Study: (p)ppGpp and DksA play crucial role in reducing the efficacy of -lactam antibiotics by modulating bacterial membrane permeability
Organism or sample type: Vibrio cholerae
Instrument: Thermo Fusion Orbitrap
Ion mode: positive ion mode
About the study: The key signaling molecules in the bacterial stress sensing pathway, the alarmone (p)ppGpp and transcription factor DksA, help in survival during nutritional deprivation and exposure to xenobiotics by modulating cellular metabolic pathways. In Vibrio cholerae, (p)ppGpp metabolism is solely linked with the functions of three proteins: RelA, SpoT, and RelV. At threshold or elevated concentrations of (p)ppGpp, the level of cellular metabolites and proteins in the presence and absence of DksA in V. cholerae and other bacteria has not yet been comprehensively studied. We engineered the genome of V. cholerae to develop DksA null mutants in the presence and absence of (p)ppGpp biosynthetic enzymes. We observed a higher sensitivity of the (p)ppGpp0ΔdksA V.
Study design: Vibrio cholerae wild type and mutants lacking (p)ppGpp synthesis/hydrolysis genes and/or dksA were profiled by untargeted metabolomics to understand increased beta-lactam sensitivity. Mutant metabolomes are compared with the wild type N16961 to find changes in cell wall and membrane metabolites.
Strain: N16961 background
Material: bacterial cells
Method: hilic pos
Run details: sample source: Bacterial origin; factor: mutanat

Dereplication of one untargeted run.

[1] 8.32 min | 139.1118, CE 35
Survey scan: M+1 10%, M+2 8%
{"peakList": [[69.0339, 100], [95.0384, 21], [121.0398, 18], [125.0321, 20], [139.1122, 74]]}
Composition C9H15O+; not identified further. (p = 1.00).
Peaks: 69.0339: C4H5O+ loss of C5H10 | 139.1122: precursor
Chance of each structure for C9H14O [M+H]+: Isophorone, CC1=CC(=O)CC(C)(C)C1: 0.34 | none of these: 0.66

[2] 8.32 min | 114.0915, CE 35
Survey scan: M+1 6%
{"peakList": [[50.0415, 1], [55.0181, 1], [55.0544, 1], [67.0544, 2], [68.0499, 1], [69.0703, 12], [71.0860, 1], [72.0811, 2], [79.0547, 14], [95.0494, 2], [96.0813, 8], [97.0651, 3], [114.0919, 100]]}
Composition C6H12NO+; not identified further. (p = 1.00).
Peaks: 55.0181: C3H3O+ loss of C3H9N | 55.0544: C4H7+ loss of C2H5NO | 67.0544: C5H7+ loss of CH5NO | 68.0499: C4H6N+ loss of C2H6O | 69.0703: C5H9+ loss of CH3NO | 71.0860: C5H11+ loss of HNCO | 72.0811: C4H10N+ loss of C2H2O | 79.0547: C6H7+ loss of H2O + NH3 | 96.0813: C6H10N+ loss of H2O | 97.0651: C6H9O+ loss of NH3 | 114.0919: precursor

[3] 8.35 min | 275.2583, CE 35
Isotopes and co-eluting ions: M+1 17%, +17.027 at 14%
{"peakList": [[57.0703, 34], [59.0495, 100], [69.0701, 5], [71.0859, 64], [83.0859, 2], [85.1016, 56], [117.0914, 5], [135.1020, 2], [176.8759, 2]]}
Ion C16H35O3+, likely [M+H]+ of C16H34O3; structure open. (p = 0.99).
Peaks: 57.0703: C4H9+ | 59.0495: C3H7O+ | 69.0701: C5H9+ | 71.0859: C5H11+ | 85.1016: C6H13+ | 117.0914: C6H13O2+
Chance of each structure for C16H34O3 [M+H]+: 1-(1-decoxypropan-2-yloxy)propan-2-ol, CCCCCCCCCCOCC(C)OCC(C)O: 0.11 | CC(C)CCCC(C)CCOCC(C)OCC(C)O (in silico): 0.08 | none of these: 0.81

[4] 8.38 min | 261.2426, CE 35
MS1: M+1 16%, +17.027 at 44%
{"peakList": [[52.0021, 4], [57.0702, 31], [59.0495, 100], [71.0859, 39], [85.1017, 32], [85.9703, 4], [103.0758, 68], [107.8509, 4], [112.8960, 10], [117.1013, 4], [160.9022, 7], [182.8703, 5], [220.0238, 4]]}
Ion C15H33O3+, likely [M+H]+ of C15H32O3; structure open. (p = 0.97).
Peaks: 57.0702: C4H9+ | 59.0495: C3H7O+ | 71.0859: C5H11+ | 85.1017: C6H13+ | 103.0758: C5H11O2+
Chance of each structure for C15H32O3 [M+H]+: 1-[2-(2-methoxyethoxy)ethoxy]decane, CCCCCCCCCCOCCOCCOC: 0.45 | none of these: 0.55

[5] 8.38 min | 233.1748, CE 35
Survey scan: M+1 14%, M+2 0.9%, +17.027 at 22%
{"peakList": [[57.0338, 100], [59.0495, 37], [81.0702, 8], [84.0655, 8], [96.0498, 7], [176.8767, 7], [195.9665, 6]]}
Composition C12H25O4+; not identified further. (p = 0.98).
Peaks: 57.0338: C3H5O+ | 59.0495: C3H7O+ | 81.0702: C6H9+
Chance of each structure: C=CCOCC(C)OCC(C)OCC(C)O as [M+H]+: 0.05 | Tetrapropylene glycol, CC(O)COC(C)COC(C)COC(C)CO as [M+H-H2O]+: 0.05 | none of these: 0.90

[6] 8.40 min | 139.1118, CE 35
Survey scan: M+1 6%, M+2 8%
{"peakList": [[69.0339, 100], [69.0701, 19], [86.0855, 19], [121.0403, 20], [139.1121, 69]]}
Composition C9H15O+; not identified further. (p = 0.99).
Peaks: 69.0339: C4H5O+ loss of C5H10 | 69.0701: C5H9+ loss of C4H6O | 139.1121: precursor
Chance of each structure for C9H14O [M+H]+: 5-methylocta-2,6-dien-4-one, CC=CC(=O)C(C)C=CC: 0.07 | 2,3-dimethylhepta-1,5-dien-4-one, C=C(C)C(C)C(=O)C=CC: 0.03 | none of these: 0.90

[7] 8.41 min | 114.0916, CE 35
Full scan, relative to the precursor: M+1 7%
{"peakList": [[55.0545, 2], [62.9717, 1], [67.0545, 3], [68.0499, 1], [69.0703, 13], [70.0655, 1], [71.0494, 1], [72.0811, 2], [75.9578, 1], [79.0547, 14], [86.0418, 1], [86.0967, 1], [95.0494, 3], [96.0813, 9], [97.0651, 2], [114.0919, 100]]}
Composition C6H12NO+; not identified further. (p = 1.00).
Peaks: 55.0545: C4H7+ loss of C2H5NO | 67.0545: C5H7+ loss of CH5NO | 68.0499: C4H6N+ loss of C2H6O | 69.0703: C5H9+ loss of CH3NO | 70.0655: C4H8N+ loss of C2H4O | 71.0494: C4H7O+ loss of C2H5N | 72.0811: C4H10N+ loss of C2H2O | 79.0547: C6H7+ loss of H2O + NH3 | 86.0967: C5H12N+ loss of CO | 96.0813: C6H10N+ loss of H2O | 97.0651: C6H9O+ loss of NH3 | 114.0919: precursor

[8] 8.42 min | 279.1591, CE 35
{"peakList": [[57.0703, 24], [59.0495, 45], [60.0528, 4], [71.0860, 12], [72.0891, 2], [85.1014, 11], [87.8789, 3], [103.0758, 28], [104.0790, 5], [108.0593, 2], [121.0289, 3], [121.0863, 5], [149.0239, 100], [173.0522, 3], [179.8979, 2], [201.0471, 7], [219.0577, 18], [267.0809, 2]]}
Composition C16H23O4+; not identified further. (p = 1.00).
Peaks: 57.0703: C4H9+ | 59.0495: C3H7O+ | 71.0860: C5H11+ | 85.1014: C6H13+ | 103.0758: C5H11O2+ | 121.0863: C5H13O3+ | 149.0239: C8H5O3+
Chance of each structure for C16H22O4 [M+H]+: Octyl hydrogen phthalate, CCCCCCCCOC(=O)c1ccccc1C(=O)O: 0.20 | Diisobutyl phthalate, CC(C)COC(=O)c1ccccc1C(=O)OCC(C)C: 0.07 | Dibutyl phthalate, CCCCOC(=O)c1ccccc1C(=O)OCCCC: 0.06 | none of these: 0.67
